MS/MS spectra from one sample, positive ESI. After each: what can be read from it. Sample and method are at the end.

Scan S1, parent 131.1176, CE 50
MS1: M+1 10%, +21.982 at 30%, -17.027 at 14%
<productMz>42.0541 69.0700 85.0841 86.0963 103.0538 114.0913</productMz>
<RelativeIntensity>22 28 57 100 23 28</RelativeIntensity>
<annotation>"" "C5H9+ loss of CH6N2O" "" "C5H12N+ loss of CH3NO" "" "C6H12NO+ loss of NH3"</annotation>
Which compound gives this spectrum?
C6H15N2O+; most likely C6H14N2O as [M+H]+. No structure assigned. (p = 0.92). RT 18.3 min.
Chance of each structure for C6H14N2O [M+H]+: N-(5-aminopentyl)formamide, NCCCCCNC=O, p=45%; none of these, p=55%

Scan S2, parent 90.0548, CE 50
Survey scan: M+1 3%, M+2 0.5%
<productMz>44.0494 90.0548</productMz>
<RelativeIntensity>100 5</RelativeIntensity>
<annotation>"C2H6N+ loss of CH2O2" "C3H8NO2+ (precursor)"</annotation>
Which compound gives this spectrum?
Ion formula C3H8NO2+; adduct and structure open. (p = 1.00). RT 18.4 min.
Chance of each structure for C3H7NO2 [M+H]+: Alanine, CC(N)C(=O)O, p=34%; none of these, p=66%

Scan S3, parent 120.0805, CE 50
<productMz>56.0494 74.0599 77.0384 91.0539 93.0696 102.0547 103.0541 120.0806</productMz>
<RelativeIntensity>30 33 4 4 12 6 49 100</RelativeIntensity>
<annotation>"C3H6N+ loss of C5H4" "" "C6H5+ loss of C2H5N" "C7H7+ loss of CH3N" "C7H9+ loss of HCN" "" "C8H7+ loss of NH3" "C8H10N+ (precursor)"</annotation>
Best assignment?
Ion formula C8H10N+; adduct and structure open. Possibly formed in the source. (p = 1.00). RT 18.4 min.

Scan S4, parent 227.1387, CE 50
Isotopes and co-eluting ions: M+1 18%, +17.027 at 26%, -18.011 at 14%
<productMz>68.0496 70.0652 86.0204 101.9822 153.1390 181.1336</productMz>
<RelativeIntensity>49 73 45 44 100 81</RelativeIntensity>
<annotation>"C4H6N+ loss of C7H13NO3" "C4H8N+ loss of C7H11NO3" "" "" "C9H17N2+ loss of C2H2O3" "C10H17N2O+ loss of CH2O2"</annotation>
What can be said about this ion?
C11H19N2O3+; most likely C11H18N2O3 as [M+H]+. No structure assigned. (p = 0.92). RT 18.4 min.

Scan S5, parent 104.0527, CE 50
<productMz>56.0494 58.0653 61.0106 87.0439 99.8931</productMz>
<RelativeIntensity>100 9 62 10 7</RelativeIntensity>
<annotation>"C3H6N+ loss of CH4S" "C3H8N+ loss of CH2S" "C2H5S+ loss of C2H5N" "" ""</annotation>
What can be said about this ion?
Ion formula C4H10NS+; adduct and structure open. Possibly formed in the source. (p = 1.00). RT 18.4 min.

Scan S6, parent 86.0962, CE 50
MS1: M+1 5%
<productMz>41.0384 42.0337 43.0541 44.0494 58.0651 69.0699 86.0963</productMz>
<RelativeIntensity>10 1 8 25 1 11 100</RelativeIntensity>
<annotation>"C3H5+ loss of C2H7N" "C2H4N+ loss of C3H8" "C3H7+ loss of C2H5N" "C2H6N+ loss of C3H6" "C3H8N+ loss of C2H4" "C5H9+ loss of NH3" "C5H12N+ (precursor)"</annotation>
Which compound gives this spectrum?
Ion formula C5H12N+; adduct and structure open. (p = 1.00). RT 18.4 min.

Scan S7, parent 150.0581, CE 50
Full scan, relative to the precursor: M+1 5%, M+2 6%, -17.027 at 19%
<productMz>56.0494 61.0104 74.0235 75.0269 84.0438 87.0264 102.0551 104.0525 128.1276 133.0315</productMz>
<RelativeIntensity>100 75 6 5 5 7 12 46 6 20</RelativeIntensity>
<annotation>"C3H6N+ loss of C2H6O2S" "C2H5S+ loss of C3H7NO2" "" "C3H7S+ loss of C2H5NO2" "C4H6NO+ loss of CH6OS" "C4H7S+ loss of CH5NO2" "C4H8NO2+ loss of CH4S" "C4H10NS+ loss of CH2O2" "" "C5H9O2S+ loss of NH3"</annotation>
Which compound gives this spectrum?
C5H11NO2S, seen as [M+H]+. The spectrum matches Methionine, CSCCC(N)C(=O)O (MSI level 2). RT 18.4 min.

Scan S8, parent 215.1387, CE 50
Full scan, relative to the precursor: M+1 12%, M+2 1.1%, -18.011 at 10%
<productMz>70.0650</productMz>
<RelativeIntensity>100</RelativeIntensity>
<annotation>"C4H8N+ loss of C6H11NO3"</annotation>
What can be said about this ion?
C10H19N2O3+; most likely C10H18N2O3 as [M+H]+. No structure assigned. (p = 0.99). RT 18.4 min.
Chance of each structure for C10H18N2O3 [M+H]+: H-Pro-Val-OH, CC(C)C(NC(=O)C1CCCN1)C(=O)O, p=41%; none of these, p=59%

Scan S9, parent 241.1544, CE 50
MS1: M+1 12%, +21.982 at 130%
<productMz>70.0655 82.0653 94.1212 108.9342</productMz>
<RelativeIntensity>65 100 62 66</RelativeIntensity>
<annotation>"C4H8N+ loss of C8H13NO3" "C5H8N+ loss of C7H13NO3" "" ""</annotation>
Annotation?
Ion formula C12H21N2O3+; adduct and structure open. (p = 0.98). RT 18.4 min.

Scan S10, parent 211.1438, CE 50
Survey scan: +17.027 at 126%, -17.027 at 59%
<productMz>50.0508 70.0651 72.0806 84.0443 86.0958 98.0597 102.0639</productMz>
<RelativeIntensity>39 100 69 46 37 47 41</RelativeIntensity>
<annotation>"" "C4H8N+ loss of C7H11NO2" "C4H10N+ loss of C7H9NO2" "C4H6NO+ loss of C7H13NO" "C5H12N+ loss of C6H7NO2" "C5H8NO+ loss of C6H11NO" ""</annotation>
Best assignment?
C11H19N2O2+; most likely C11H18N2O2 as [M+H]+. No structure assigned. (p = 0.91). RT 18.4 min.

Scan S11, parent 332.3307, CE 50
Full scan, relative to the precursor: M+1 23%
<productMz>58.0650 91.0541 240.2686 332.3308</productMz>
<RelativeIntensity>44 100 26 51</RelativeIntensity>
<annotation>"C3H8N+" "C7H7+" "C16H34N+ loss of C7H8" "C23H42N+ (precursor)"</annotation>
Best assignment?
Benzyl-dimethyl-tetradecylammonium, CCCCCCCCCCCCCC[N+](C)(C)Cc1ccccc1 or a close isomer (C23H42N, [M]+). Class: Benzene and substituted derivatives. (p = 0.97). RT 18.4 min.
Chance of each structure for C23H42N [M]+: Benzyl-dimethyl-tetradecylammonium, CCCCCCCCCCCCCC[N+](C)(C)Cc1ccccc1, p=97%; none of these, p=3%

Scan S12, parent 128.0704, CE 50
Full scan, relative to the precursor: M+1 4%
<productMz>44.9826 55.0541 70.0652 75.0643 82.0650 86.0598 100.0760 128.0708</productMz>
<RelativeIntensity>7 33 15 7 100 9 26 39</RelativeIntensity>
<annotation>"" "C4H7+ loss of C2H3NO2" "C4H8N+ loss of C2H2O2" "" "C5H8N+ loss of CH2O2" "C4H8NO+ loss of C2H2O" "C5H10NO+ loss of CO" "C6H10NO2+ (precursor)"</annotation>
What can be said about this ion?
Ion formula C6H10NO2+; adduct and structure open. (p = 1.00). RT 18.4 min.

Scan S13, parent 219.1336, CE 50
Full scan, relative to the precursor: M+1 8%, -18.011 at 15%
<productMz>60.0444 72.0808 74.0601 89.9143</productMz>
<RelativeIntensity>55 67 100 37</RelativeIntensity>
<annotation>"C2H6NO+ loss of C7H13NO3" "C4H10N+ loss of C5H9NO4" "C3H8NO+ loss of C6H11NO3" ""</annotation>
Identity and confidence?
Ion formula C9H19N2O4+; adduct and structure open. (p = 0.98). RT 18.4 min.

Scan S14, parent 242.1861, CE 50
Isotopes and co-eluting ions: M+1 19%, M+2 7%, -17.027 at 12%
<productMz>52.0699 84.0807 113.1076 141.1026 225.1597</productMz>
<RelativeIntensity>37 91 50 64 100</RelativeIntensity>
<annotation>"" "C5H10N+ loss of C7H14N2O2" "C6H13N2+ loss of C6H11NO2" "C7H13N2O+ loss of C5H11NO" "C12H21N2O2+ loss of NH3"</annotation>
What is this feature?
C12H24N3O2+; most likely C12H23N3O2 as [M+H]+. No structure assigned. (p = 0.73). RT 18.4 min.

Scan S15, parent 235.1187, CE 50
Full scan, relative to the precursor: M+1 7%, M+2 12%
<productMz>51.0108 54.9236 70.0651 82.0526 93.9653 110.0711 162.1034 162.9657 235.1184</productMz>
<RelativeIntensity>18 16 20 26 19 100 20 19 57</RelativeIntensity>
<annotation>"C3HN+•" "" "C4H8N+ loss of C7H7N3O2" "" "" "C5H8N3+ loss of C6H7NO2" "" "" "C11H15N4O2+ (precursor)"</annotation>
Best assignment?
Ion formula C11H15N4O2+; adduct and structure open. Class: Carboxylic acids and derivatives. (p = 1.00). RT 18.4 min.

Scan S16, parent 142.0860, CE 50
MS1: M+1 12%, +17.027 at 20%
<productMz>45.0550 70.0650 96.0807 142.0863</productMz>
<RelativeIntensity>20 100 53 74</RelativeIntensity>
<annotation>"" "C4H8N+ loss of C3H4O2" "C6H10N+ loss of CH2O2" "C7H12NO2+ (precursor)"</annotation>
What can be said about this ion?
Ion formula C7H12NO2+; adduct and structure open. (p = 1.00). RT 18.4 min.

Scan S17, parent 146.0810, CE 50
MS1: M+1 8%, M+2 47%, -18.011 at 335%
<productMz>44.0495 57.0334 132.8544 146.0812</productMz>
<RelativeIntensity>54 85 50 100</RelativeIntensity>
<annotation>"C2H6N+ loss of C4H6O3" "C3H5O+ loss of C3H7NO2" "" "C6H12NO3+ (precursor)"</annotation>
Which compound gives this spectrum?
Ion formula C6H12NO3+; adduct and structure open. (p = 0.97). RT 18.4 min.

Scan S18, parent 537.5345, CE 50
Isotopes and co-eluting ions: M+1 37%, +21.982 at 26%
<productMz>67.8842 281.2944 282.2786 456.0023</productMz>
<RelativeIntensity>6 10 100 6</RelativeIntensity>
<annotation>"" "C18H37N2+" "C18H36NO+" ""</annotation>
Annotation?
Ion formula C34H69N2O2+; adduct and structure open. (p = 0.99). RT 18.4 min.
Chance of each structure for C34H68N2O2 [M+H]+: N-[2-(hexadecanoylamino)ethyl]hexadecanamide, CCCCCCCCCCCCCCCC(=O)NCCNC(=O)CCCCCCCCCCCCCCC, p=44%; 2-hexyl-N-[2-(2-hexyldecanoylamino)ethyl]decanamide, CCCCCCCCC(CCCCCC)C(=O)NCCNC(=O)C(CCCCCC)CCCCCCCC, p=8%; none of these, p=48%

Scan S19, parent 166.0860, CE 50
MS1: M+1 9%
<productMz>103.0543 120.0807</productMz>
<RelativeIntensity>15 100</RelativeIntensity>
<annotation>"C8H7+ loss of CH5NO2" "C8H10N+ loss of CH2O2"</annotation>
What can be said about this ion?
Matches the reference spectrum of Phenylalanine. Formula C9H11NO2, ion [M+H]+, structure NC(Cc1ccccc1)C(=O)O. RT 18.4 min.

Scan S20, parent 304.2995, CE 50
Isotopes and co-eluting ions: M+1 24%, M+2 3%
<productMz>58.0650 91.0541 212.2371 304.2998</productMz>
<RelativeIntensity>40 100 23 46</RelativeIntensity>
<annotation>"C3H8N+" "C7H7+" "C14H30N+ loss of C7H8" "C21H38N+ (precursor)"</annotation>
Annotation?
Benzododecinium, CCCCCCCCCCCC[N+](C)(C)Cc1ccccc1 or a close isomer (C21H38N, [M]+). Class: Benzene and substituted derivatives. (p = 0.97). RT 18.4 min.
Chance of each structure for C21H38N [M]+: Benzododecinium, CCCCCCCCCCCC[N+](C)(C)Cc1ccccc1, p=97%; none of these, p=3%

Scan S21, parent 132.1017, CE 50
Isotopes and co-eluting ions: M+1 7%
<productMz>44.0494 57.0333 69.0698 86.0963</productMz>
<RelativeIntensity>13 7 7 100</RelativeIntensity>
<annotation>"C2H6N+ loss of C4H8O2" "" "C5H9+ loss of CH5NO2" "C5H12N+ loss of CH2O2"</annotation>
What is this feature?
[M+H]+ of C6H13NO2. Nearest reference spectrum Leucine, CC(C)CC(N)C(=O)O; the fit is partial, so an isomer is as likely. Could also be Norleucine (CCCCC(N)C(=O)O). RT 18.4 min.

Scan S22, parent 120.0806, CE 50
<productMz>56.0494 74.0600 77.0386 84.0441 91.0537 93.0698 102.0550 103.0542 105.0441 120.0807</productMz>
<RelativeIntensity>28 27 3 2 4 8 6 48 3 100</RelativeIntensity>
<annotation>"C3H6N+ loss of C5H4" "" "C6H5+ loss of C2H5N" "" "C7H7+ loss of CH3N" "C7H9+ loss of HCN" "" "C8H7+ loss of NH3" "" "C8H10N+ (precursor)"</annotation>
Best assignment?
Ion formula C8H10N+; adduct and structure open. Possibly formed in the source. (p = 1.00). RT 18.4 min.

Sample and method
Instrument: Thermo Orbitrap Exploris 240
Run type: pooled QC
This injection: material: Bacterial cells
Title: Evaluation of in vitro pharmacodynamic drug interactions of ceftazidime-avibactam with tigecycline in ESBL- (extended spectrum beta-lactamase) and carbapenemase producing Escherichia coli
